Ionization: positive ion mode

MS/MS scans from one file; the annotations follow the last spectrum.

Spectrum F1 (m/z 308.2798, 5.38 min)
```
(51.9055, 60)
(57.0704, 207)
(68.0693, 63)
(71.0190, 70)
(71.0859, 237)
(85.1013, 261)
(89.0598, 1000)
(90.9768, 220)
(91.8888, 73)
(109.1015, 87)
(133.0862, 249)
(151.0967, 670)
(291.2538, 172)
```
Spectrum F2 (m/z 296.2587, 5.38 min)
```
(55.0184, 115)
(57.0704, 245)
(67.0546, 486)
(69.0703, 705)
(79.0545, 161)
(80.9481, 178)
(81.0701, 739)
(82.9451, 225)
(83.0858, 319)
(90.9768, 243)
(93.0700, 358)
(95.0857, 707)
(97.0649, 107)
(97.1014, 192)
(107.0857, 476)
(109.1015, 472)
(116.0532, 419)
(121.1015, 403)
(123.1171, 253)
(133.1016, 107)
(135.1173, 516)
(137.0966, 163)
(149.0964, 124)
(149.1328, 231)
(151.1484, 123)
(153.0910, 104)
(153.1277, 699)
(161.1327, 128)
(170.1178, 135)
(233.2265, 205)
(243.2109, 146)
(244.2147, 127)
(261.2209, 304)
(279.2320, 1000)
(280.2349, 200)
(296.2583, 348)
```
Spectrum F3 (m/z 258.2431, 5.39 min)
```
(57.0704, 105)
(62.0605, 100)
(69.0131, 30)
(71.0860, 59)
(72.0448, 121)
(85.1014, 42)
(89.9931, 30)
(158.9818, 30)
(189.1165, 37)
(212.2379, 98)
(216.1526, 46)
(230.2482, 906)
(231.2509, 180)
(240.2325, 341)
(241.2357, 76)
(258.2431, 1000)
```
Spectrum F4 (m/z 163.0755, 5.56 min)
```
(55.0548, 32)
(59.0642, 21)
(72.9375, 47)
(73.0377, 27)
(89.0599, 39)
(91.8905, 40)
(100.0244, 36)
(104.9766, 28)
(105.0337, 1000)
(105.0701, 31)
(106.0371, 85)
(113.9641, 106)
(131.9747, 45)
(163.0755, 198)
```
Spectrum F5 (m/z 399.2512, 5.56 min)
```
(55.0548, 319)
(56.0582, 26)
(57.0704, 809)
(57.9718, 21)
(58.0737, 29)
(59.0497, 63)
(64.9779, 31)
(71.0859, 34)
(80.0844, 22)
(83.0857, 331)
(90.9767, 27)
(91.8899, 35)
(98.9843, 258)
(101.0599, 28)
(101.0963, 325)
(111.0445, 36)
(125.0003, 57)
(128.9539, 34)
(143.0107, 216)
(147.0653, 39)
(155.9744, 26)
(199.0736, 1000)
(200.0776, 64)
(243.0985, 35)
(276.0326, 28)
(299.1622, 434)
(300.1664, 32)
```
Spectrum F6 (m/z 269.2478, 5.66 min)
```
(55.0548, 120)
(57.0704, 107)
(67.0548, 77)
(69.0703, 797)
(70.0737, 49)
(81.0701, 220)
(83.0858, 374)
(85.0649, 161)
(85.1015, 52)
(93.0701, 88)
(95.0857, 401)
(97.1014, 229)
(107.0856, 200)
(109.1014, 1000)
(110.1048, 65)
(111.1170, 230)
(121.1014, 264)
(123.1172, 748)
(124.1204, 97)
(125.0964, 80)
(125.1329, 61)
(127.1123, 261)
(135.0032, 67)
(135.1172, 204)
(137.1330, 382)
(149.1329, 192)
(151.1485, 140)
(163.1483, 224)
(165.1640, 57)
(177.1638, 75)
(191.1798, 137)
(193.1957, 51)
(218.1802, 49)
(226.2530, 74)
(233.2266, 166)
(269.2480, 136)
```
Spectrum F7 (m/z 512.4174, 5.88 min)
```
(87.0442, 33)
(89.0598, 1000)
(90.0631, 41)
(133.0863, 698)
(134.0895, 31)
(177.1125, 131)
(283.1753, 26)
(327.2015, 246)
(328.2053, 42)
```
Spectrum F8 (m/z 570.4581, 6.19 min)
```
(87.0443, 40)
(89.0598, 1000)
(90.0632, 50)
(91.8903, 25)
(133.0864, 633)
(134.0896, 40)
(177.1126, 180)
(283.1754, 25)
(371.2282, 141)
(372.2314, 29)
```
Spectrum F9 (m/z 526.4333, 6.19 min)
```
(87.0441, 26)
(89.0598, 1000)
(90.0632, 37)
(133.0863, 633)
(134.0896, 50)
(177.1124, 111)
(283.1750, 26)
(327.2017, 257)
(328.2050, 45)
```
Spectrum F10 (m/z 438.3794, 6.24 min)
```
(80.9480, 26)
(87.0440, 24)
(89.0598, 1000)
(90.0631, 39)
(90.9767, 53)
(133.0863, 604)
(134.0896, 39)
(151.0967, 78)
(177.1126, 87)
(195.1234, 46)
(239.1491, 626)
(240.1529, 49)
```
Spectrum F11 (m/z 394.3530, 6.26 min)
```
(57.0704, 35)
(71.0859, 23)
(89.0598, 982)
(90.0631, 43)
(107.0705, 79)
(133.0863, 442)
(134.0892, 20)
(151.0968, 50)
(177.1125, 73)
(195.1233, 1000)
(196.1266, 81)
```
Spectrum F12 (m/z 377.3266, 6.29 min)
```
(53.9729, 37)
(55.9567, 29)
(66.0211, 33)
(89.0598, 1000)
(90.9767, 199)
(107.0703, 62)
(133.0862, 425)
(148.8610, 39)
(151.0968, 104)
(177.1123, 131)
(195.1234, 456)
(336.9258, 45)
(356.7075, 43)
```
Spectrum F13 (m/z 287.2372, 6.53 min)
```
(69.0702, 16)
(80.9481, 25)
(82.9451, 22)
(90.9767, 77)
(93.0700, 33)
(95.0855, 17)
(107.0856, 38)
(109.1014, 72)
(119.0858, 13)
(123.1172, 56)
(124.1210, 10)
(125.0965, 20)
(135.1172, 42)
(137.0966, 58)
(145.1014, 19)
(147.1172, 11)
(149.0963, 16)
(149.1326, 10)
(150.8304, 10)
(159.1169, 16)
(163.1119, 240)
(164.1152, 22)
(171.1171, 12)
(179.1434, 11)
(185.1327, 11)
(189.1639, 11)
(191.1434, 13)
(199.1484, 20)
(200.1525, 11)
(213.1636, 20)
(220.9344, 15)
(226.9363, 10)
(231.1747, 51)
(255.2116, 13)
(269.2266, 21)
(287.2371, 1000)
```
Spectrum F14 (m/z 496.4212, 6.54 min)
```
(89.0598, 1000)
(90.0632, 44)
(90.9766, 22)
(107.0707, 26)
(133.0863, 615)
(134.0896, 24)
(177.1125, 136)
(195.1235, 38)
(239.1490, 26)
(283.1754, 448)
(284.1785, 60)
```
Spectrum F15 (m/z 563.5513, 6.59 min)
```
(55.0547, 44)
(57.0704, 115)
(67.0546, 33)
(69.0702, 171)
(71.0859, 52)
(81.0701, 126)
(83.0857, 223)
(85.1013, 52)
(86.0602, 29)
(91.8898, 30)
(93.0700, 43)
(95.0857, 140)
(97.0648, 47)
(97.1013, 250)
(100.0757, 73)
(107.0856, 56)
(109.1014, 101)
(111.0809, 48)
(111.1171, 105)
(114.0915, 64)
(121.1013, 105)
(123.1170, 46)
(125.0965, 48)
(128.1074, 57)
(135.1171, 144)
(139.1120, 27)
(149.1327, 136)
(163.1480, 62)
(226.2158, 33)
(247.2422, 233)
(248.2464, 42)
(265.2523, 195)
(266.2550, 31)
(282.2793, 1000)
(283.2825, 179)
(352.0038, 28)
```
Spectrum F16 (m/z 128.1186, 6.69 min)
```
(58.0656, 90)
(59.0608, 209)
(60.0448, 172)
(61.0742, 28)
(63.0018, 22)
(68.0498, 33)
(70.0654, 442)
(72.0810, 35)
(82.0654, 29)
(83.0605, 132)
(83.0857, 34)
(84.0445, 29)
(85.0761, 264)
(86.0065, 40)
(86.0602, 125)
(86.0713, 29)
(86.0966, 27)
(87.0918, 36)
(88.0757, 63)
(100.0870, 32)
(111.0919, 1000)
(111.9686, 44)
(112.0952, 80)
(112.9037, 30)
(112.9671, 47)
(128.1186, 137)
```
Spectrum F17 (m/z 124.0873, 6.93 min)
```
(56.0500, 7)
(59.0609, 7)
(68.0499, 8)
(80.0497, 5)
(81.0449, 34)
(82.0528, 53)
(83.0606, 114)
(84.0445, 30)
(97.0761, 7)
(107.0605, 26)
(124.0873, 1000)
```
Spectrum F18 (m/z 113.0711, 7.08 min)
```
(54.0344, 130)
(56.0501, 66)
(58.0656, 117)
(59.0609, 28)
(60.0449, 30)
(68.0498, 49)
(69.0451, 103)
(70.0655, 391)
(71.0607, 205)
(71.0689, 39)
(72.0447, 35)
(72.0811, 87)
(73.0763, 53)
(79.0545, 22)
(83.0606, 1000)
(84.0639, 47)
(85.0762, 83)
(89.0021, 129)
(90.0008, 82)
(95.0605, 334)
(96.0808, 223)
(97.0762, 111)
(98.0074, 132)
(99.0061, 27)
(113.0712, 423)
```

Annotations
F1 (308.2798): Likely formula C16H34O4 ([M+NH4]+, ion C16H38NO4+). Likely class: Organooxygen compounds.
Structure candidates for C16H34O4 [M+NH4]+, most likely first: 2-[2-(2-decoxyethoxy)ethoxy]ethanol, CCCCCCCCCCOCCOCCOCCO, p=0.49; 2-[2-[2-(8-methylnonoxy)ethoxy]ethoxy]ethanol, CC(C)CCCCCCCOCCOCCOCCO, p=0.14; 2-[2-[2-(3-methylnonoxy)ethoxy]ethoxy]ethanol, CCCCCCC(C)CCOCCOCCOCCO, p=0.06; 2-[2-[2-(7-methylnonoxy)ethoxy]ethoxy]ethanol, CCC(C)CCCCCCOCCOCCOCCO, p=0.04; other, p=0.27
Assigned peaks: 57.0704 C4H9+; 71.0859 C5H11+; 85.1013 C6H13+; 109.1015 C8H13+; 151.0967 C6H15O4+; 291.2538 C16H35O4+ loss of NH3
F2 (296.2587): The ion is C18H34NO2+.
Assigned peaks: 55.0184 C3H3O+; 57.0704 C4H9+; 67.0546 C5H7+; 69.0703 C5H9+; 79.0545 C6H7+; 81.0701 C6H9+; 83.0858 C6H11+; 93.0700 C7H9+; 95.0857 C7H11+; 97.0649 C6H9O+; 97.1014 C7H13+; 107.0857 C8H11+; 109.1015 C8H13+; 121.1015 C9H13+; 123.1171 C9H15+; 133.1016 C10H13+; 135.1173 C10H15+; 137.0966 C9H13O+; 149.0964 C10H13O+; 149.1328 C11H17+; 151.1484 C11H19+; 153.0910 C9H13O2+; 153.1277 C10H17O+; 161.1327 C12H17+; 170.1178 C9H16NO2+; 233.2265 C17H29+ loss of CH5NO2; 243.2109 C18H27+ loss of 2 H2O + NH3; 261.2209 C18H29O+ loss of H2O + NH3; 279.2320 C18H31O2+ loss of NH3; 296.2583 C18H34NO2+ (precursor)
F3 (258.2431): Likely formula C15H31NO2 ([M+H]+, ion C15H32NO2+). Estimated probability 0.92.
Structure candidates for C15H31NO2 [M+H]+, most likely first: CCCCCCCCCCCCN(C=O)CCO (in silico), p=0.20; other, p=0.80
Assigned peaks: 57.0704 C4H9+; 62.0605 C2H8NO+; 71.0860 C5H11+; 72.0448 C3H6NO+; 85.1014 C6H13+; 212.2379 C14H30N+ loss of CH2O2; 230.2482 C14H32NO+ loss of CO; 240.2325 C15H30NO+ loss of H2O; 258.2431 C15H32NO2+ (precursor)
F4 (163.0755): The ion is C10H11O2+. Possibly formed in the source.
Assigned peaks: 105.0337 C7H5O+ loss of C3H6O; 163.0755 C10H11O2+ (precursor)
F5 (399.2512): Tri(butoxyethyl)phosphate, CCCCOCCOP(=O)(OCCOCCCC)OCCOCCCC; C18H39O7P, [M+H]+. No standard was run. Likely class: Organic phosphoric acids and derivatives. Estimated probability 0.96.
Structure candidates for C18H39O7P [M+H]+, most likely first: Tri(butoxyethyl)phosphate, CCCCOCCOP(=O)(OCCOCCCC)OCCOCCCC, p=0.96; other, p=0.04
Assigned peaks: 55.0548 C4H7+; 57.0704 C4H9+; 59.0497 C3H7O+; 83.0857 C6H11+; 98.9843 H4O4P+; 101.0963 C6H13O+; 125.0003 C2H6O4P+; 143.0107 C2H8O5P+; 199.0736 C6H16O5P+; 299.1622 C12H28O6P+
F6 (269.2478): Likely formula C17H32O2 ([M+H]+, ion C17H33O2+).
Structure candidates for C17H32O2 [M+H]+, most likely first: CC(O)CC1C(C)(O)CCC2C(C)(C)CCCC21C, p=0.16; other, p=0.84
Assigned peaks: 55.0548 C4H7+; 57.0704 C4H9+; 67.0548 C5H7+; 69.0703 C5H9+; 81.0701 C6H9+; 83.0858 C6H11+; 85.0649 C5H9O+; 85.1015 C6H13+; 93.0701 C7H9+; 95.0857 C7H11+; 97.1014 C7H13+; 107.0856 C8H11+; 109.1014 C8H13+; 111.1170 C8H15+; 121.1014 C9H13+; 123.1172 C9H15+; 125.0964 C8H13O+; 125.1329 C9H17+; 127.1123 C8H15O+; 135.1172 C10H15+; 137.1330 C10H17+; 151.1485 C11H19+; 165.1640 C12H21+; 191.1798 C14H23+ loss of C3H10O2; 193.1957 C14H25+ loss of C3H8O2; 233.2266 C17H29+ loss of 2 H2O; 269.2480 C17H33O2+ (precursor)
F7 (512.4174): Likely formula C26H54O8 ([M+NH4]+, ion C26H58NO8+). Likely class: Organooxygen compounds.
Structure candidates for C26H54O8 [M+NH4]+, most likely first: Dodecylheptaglycol, CCCCCCCCCCCCOCCOCCOCCOCCOCCOCCOCCO, p=0.30; CCCCCCCCCCC(C)OCCOCCOCCOCCOCCOCCOCCO (in silico), p=0.05; other, p=0.65
Assigned peaks: 89.0598 C4H9O2+; 133.0863 C6H13O3+; 177.1125 C8H17O4+; 327.2015 C14H31O8+
F8 (570.4581): Likely formula C29H60O9 ([M+NH4]+, ion C29H64NO9+). Likely class: Organooxygen compounds. Estimated probability 0.96.
Structure candidates for C29H60O9 [M+NH4]+, most likely first: CCCCCCCCCCCC(C)OCCOCCOCCOCCOCCOCCOCCOCCO, p=0.26; CCCCCCCCCCCCCOCCOCCOCCOCCOCCOCCOCCOCCO, p=0.14; CCCCCCCCCCC(CC)OCCOCCOCCOCCOCCOCCOCCOCCO (in silico), p=0.04; CCCCCCC(CCCCCC)OCCOCCOCCOCCOCCOCCOCCOCCO (in silico), p=0.03; other, p=0.53
Assigned peaks: 87.0443 C4H7O2+; 89.0598 C4H9O2+; 133.0864 C6H13O3+; 177.1126 C8H17O4+; 371.2282 C16H35O9+
F9 (526.4333): Likely formula C27H56O8 ([M+NH4]+, ion C27H60NO8+).
Structure candidates for C27H56O8 [M+NH4]+, most likely first: CCCCCCCCCCCCCOCCOCCOCCOCCOCCOCCOCCO, p=0.19; CCCCCCCCCCCC(C)OCCOCCOCCOCCOCCOCCOCCO (in silico), p=0.10; other, p=0.71
Assigned peaks: 327.2017 C14H31O8+
F10 (438.3794): Likely formula C23H48O6 ([M+NH4]+, ion C23H52NO6+).
Structure candidates for C23H48O6 [M+NH4]+, most likely first: 2-[2-[2-[2-(2-tridecoxyethoxy)ethoxy]ethoxy]ethoxy]ethanol, CCCCCCCCCCCCCOCCOCCOCCOCCOCCO, p=0.13; CCCCCCCCCCCC(C)OCCOCCOCCOCCOCCO (in silico), p=0.08; CCCCCCCC(CCCCC)OCCOCCOCCOCCOCCO, p=0.03; other, p=0.76
Assigned peaks: 151.0967 C6H15O4+; 195.1234 C8H19O5+; 239.1491 C10H23O6+
F11 (394.3530): Likely formula C21H44O5 ([M+NH4]+, ion C21H48NO5+). Estimated probability 0.98.
Structure candidates for C21H44O5 [M+NH4]+, most likely first: 2-[2-[2-(2-tridecoxyethoxy)ethoxy]ethoxy]ethanol, CCCCCCCCCCCCCOCCOCCOCCOCCO, p=0.13; 2-[2-[2-(2-tridecan-7-yloxyethoxy)ethoxy]ethoxy]ethanol, CCCCCCC(CCCCCC)OCCOCCOCCOCCO, p=0.06; CCCCCCCCCCCC(C)OCCOCCOCCOCCO (in silico), p=0.04; other, p=0.77
Assigned peaks: 107.0705 C4H11O3+; 151.0968 C6H15O4+; 195.1233 C8H19O5+
F12 (377.3266): Likely formula C21H44O5 ([M+H]+, ion C21H45O5+). Likely class: Organooxygen compounds. Estimated probability 0.98.
Structure candidates for C21H44O5 [M+H]+, most likely first: 2-[2-[2-(2-tridecoxyethoxy)ethoxy]ethoxy]ethanol, CCCCCCCCCCCCCOCCOCCOCCOCCO, p=0.46; 2-[2-[2-[2-(11-methyldodecoxy)ethoxy]ethoxy]ethoxy]ethanol, CC(C)CCCCCCCCCCOCCOCCOCCOCCO, p=0.03; other, p=0.51
Assigned peaks: 107.0703 C4H11O3+; 151.0968 C6H15O4+; 195.1234 C8H19O5+
F13 (287.2372): Likely formula C20H30O ([M+H]+, ion C20H31O+). Estimated probability 0.90.
Assigned peaks: 69.0702 C5H9+; 93.0700 C7H9+; 95.0855 C7H11+; 107.0856 C8H11+; 109.1014 C8H13+; 119.0858 C9H11+; 123.1172 C9H15+; 125.0965 C8H13O+; 135.1172 C10H15+; 137.0966 C9H13O+; 145.1014 C11H13+; 147.1172 C11H15+; 149.0963 C10H13O+; 149.1326 C11H17+; 159.1169 C12H15+; 163.1119 C11H15O+; 171.1171 C13H15+; 179.1434 C12H19O+; 185.1327 C14H17+; 189.1639 C14H21+ loss of C6H10O; 191.1434 C13H19O+ loss of C7H12; 199.1484 C15H19+ loss of C5H12O; 213.1636 C16H21+ loss of C4H10O; 231.1747 C16H23O+ loss of C4H8; 255.2116 C19H27+ loss of CH4O; 269.2266 C20H29+ loss of H2O; 287.2371 C20H31O+ (precursor)
F14 (496.4212): Likely formula C26H54O7 ([M+NH4]+, ion C26H58NO7+).
Structure candidates for C26H54O7 [M+NH4]+, most likely first: 3,6,9,12,15,18-Hexaoxadotriacontan-1-ol, CCCCCCCCCCCCCCOCCOCCOCCOCCOCCOCCO, p=0.30; CCCCCCCCCCCCC(C)OCCOCCOCCOCCOCCOCCO (in silico), p=0.07; other, p=0.63
Assigned peaks: 283.1754 C12H27O7+
F15 (563.5513): The ion is C36H71N2O2+. Likely class: Fatty Acyls. Estimated probability 1.00.
Assigned peaks: 55.0547 C4H7+; 57.0704 C4H9+; 69.0702 C5H9+; 71.0859 C5H11+; 81.0701 C6H9+; 83.0857 C6H11+; 85.1013 C6H13+; 93.0700 C7H9+; 95.0857 C7H11+; 97.0648 C6H9O+; 97.1013 C7H13+; 100.0757 C5H10NO+; 107.0856 C8H11+; 109.1014 C8H13+; 111.0809 C7H11O+; 111.1171 C8H15+; 114.0915 C6H12NO+; 121.1013 C9H13+; 123.1170 C9H15+; 125.0965 C8H13O+; 128.1074 C7H14NO+; 135.1171 C10H15+; 149.1327 C11H17+; 163.1480 C12H19+; 247.2422 C18H31+; 265.2523 C18H33O+; 282.2793 C18H36NO+
F16 (128.1186): The ion is C6H14N3+. Estimated probability 1.00.
Structure candidates for C6H13N3 [M+H]+, most likely first: 2-(2-methyl-4,5-dihydroimidazol-1-yl)ethanamine, CC1=NCCN1CCN, p=0.10; other, p=0.90
Assigned peaks: 58.0656 C3H8N+ loss of C3H6N2; 59.0608 C2H7N2+ loss of C4H7N; 70.0654 C4H8N+ loss of C2H6N2; 83.0605 C4H7N2+ loss of C2H7N; 85.0761 C4H9N2+ loss of C2H5N; 111.0919 C6H11N2+ loss of NH3; 128.1186 C6H14N3+ (precursor)
F17 (124.0873): The ion is C6H10N3+.
Assigned peaks: 56.0500 C3H6N+ loss of C3H4N2; 59.0609 C2H7N2+ loss of C4H3N; 68.0499 C4H6N+ loss of C2H4N2; 80.0497 C5H6N+ loss of CH4N2; 81.0449 C4H5N2+ loss of C2H5N; 83.0606 C4H7N2+ loss of C2H3N; 97.0761 C5H9N2+ loss of HCN; 107.0605 C6H7N2+ loss of NH3; 124.0873 C6H10N3+ (precursor)
F18 (113.0711): Likely formula C5H8N2O ([M+H]+, ion C5H9N2O+).
Assigned peaks: 54.0344 C3H4N+ loss of C2H5NO; 56.0501 C3H6N+ loss of C2H3NO; 58.0656 C3H8N+ loss of C2HNO; 68.0498 C4H6N+ loss of CH3NO; 69.0451 C3H5N2+ loss of C2H4O; 70.0655 C4H8N+ loss of HNCO; 71.0607 C3H7N2+ loss of C2H2O; 83.0606 C4H7N2+ loss of CH2O; 85.0762 C4H9N2+ loss of CO; 95.0605 C5H7N2+ loss of H2O; 113.0712 C5H9N2O+ (precursor)
